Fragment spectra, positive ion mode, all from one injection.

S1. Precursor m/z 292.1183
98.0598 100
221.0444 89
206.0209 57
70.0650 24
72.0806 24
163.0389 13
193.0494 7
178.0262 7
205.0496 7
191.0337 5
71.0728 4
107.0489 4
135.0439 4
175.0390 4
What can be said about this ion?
C15H18NO5+; most likely C15H17NO5 as [M+H]+. No structure assigned. Retention time: 5.9 min.
Peak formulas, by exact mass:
  221.0444: C11H9O5+ (C4H9N lost)
  206.0209: C10H6O5+•
  205.0496: C11H9O4+ (C4H9NO lost)
  193.0494: C10H9O4+ (C5H9NO lost)
  191.0337: C10H7O4+
  163.0389: C9H7O3+
  107.0489: C7H7O+
  98.0598: C5H8NO+
  72.0806: C4H10N+
  70.0650: C4H8N+

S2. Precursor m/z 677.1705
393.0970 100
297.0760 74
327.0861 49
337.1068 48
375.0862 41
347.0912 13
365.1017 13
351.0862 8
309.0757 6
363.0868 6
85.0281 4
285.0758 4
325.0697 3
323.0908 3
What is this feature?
C31H33O17+; most likely C31H32O17 as [M+H]+. No structure assigned. Retention time: 5.7 min.
Peak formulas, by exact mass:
  393.0970: C22H17O7+
  375.0862: C22H15O6+
  365.1017: C21H17O6+
  363.0868: C21H15O6+
  351.0862: C20H15O6+
  347.0912: C21H15O5+
  337.1068: C20H17O5+
  327.0861: C18H15O6+
  309.0757: C18H13O5+
  297.0760: C17H13O5+
  85.0281: C4H5O2+

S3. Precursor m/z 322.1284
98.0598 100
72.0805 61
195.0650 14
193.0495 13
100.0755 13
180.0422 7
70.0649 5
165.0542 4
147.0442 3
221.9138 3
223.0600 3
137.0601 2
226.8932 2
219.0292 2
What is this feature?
C16H20NO6+; most likely C16H19NO6 as [M+H]+. No structure assigned. Retention time: 5.8 min.
Peak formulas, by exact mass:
  195.0650: C10H11O4+
  193.0495: C10H9O4+
  100.0755: C5H10NO+
  98.0598: C5H8NO+
  72.0805: C4H10N+
  70.0649: C4H8N+

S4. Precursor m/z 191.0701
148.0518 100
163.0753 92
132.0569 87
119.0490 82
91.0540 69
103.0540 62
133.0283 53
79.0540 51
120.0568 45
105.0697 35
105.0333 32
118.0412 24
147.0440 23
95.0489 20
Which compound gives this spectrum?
Composition C11H11O3+; not identified further. Retention time: 5.8 min.
Peak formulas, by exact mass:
  163.0753: C10H11O2+ (CO lost)
  148.0518: C9H8O2+•
  147.0440: C9H7O2+ (C2H4O lost)
  133.0283: C8H5O2+ (C3H6O lost)
  132.0569: C9H8O+•
  120.0568: C8H8O+•
  119.0490: C8H7O+ (C3H4O2 lost)
  118.0412: C8H6O+•
  105.0697: C8H9+ (C3H2O3 lost)
  105.0333: C7H5O+ (C4H6O2 lost)
  103.0540: C8H7+ (C3H4O3 lost)
  95.0489: C6H7O+ (C5H4O2 lost)
  91.0540: C7H7+
  79.0540: C6H7+

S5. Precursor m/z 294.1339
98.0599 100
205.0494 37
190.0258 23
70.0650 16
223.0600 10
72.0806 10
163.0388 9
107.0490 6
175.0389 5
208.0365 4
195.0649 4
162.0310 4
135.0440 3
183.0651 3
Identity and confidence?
Composition C15H20NO5+; not identified further. Retention time: 5.7 min.
Peak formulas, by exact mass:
  223.0600: C11H11O5+ (C4H9N lost)
  205.0494: C11H9O4+ (C4H11NO lost)
  190.0258: C10H6O4+•
  175.0389: C10H7O3+
  163.0388: C9H7O3+
  107.0490: C7H7O+
  98.0599: C5H8NO+
  72.0806: C4H10N+
  70.0650: C4H8N+

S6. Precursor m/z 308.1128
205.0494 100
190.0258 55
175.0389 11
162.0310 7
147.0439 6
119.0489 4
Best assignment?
Composition C15H18NO6+; not identified further. Retention time: 5.8 min.
Peak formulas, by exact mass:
  205.0494: C11H9O4+
  190.0258: C10H6O4+•
  175.0389: C10H7O3+
  147.0439: C9H7O2+

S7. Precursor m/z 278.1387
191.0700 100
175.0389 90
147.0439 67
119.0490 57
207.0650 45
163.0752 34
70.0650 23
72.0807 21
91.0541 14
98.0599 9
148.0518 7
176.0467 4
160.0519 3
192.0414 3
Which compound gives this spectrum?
Composition C15H20NO4+; not identified further. Likely class: Cinnamic acids and derivatives. Retention time: 5.8 min.
Peak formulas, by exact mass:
  207.0650: C11H11O4+ (C4H9N lost)
  191.0700: C11H11O3+ (C4H9NO lost)
  175.0389: C10H7O3+
  163.0752: C10H11O2+
  147.0439: C9H7O2+
  119.0490: C8H7O+
  98.0599: C5H8NO+
  91.0541: C7H7+
  72.0807: C4H10N+
  70.0650: C4H8N+

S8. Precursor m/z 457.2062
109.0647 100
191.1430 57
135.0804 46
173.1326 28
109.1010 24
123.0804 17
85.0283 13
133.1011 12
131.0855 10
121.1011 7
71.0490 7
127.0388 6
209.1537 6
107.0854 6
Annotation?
Composition C22H33O10+; not identified further. Retention time: 5.8 min.
Peak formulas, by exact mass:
  209.1537: C13H21O2+
  191.1430: C13H19O+
  173.1326: C13H17+
  135.0804: C9H11O+
  133.1011: C10H13+
  131.0855: C10H11+
  127.0388: C6H7O3+
  123.0804: C8H11O+
  121.1011: C9H13+
  109.1010: C8H13+
  109.0647: C7H9O+
  107.0854: C8H11+
  85.0283: C4H5O2+
  71.0490: C4H7O+

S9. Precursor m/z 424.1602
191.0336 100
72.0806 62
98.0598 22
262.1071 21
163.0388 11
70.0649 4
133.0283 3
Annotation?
Composition C20H26NO9+; not identified further. Retention time: 5.7 min.
Peak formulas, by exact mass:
  262.1071: C14H16NO4+
  191.0336: C10H7O4+
  163.0388: C9H7O3+
  98.0598: C5H8NO+
  72.0806: C4H10N+
  70.0649: C4H8N+

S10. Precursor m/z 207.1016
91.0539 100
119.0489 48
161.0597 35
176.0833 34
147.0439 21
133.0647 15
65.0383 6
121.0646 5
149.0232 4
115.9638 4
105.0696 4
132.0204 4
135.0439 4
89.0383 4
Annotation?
Composition C12H15O3+; not identified further. Retention time: 6.0 min.
Peak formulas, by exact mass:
  176.0833: C11H12O2+•
  161.0597: C10H9O2+ (C2H6O lost)
  149.0232: C8H5O3+ (C4H10 lost)
  147.0439: C9H7O2+ (C3H8O lost)
  133.0647: C9H9O+ (C3H6O2 lost)
  121.0646: C8H9O+ (C4H6O2 lost)
  119.0489: C8H7O+ (C4H8O2 lost)
  105.0696: C8H9+
  91.0539: C7H7+
  65.0383: C5H5+

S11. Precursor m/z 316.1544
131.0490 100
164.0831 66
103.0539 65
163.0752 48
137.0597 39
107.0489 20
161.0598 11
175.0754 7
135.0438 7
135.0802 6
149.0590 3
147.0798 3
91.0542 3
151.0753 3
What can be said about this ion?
Composition C18H22NO4+; not identified further. Retention time: 5.7 min.
Peak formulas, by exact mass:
  175.0754: C11H11O2+
  164.0831: C10H12O2+•
  163.0752: C10H11O2+
  161.0598: C10H9O2+
  137.0597: C8H9O2+
  135.0802: C9H11O+
  135.0438: C8H7O2+
  131.0490: C9H7O+
  107.0489: C7H7O+
  103.0539: C8H7+
Structure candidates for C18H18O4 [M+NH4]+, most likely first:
  C=Cc1ccc2c(c1)OC(c1ccc(O)c(OC)c1)C(C)O2 (in silico) 0.18
  none of these 0.82

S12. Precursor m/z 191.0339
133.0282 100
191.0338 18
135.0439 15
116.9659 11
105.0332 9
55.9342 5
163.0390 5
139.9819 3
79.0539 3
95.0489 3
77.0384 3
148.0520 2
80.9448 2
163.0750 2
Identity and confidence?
C10H7O4+; most likely C10H6O4 as [M+H]+. No structure assigned. Retention time: 6.0 min.
Peak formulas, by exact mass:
  191.0338: C10H7O4+ precursor
  163.0390: C9H7O3+ (CO lost)
  135.0439: C8H7O2+ (C2O2 lost)
  133.0282: C8H5O2+ (C2H2O2 lost)
  105.0332: C7H5O+ (C3H2O3 lost)
Structure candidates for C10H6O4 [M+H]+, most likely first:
  [1,3]dioxolo[4,5-c]chromen-4-one, O=c1oc2ccccc2c2c1OCO2 0.06
  Ayapin, O=c1ccc2cc3c(cc2o1)OCO3 0.04
  none of these 0.90

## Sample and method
Organism: Piper
MS platform: Orbitrap ID-X
Study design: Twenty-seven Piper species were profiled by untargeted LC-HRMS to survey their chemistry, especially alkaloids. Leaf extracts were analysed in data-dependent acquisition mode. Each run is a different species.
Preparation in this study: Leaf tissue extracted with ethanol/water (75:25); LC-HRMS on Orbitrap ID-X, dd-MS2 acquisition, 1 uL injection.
Sample metadata: method: LC-HRMS Orbitrap ID-X, dd-MS2, 1 uL injection; extract: ethanol/water 75:25; material: leaf
Study: Piper Plants LC-HRMS Screening
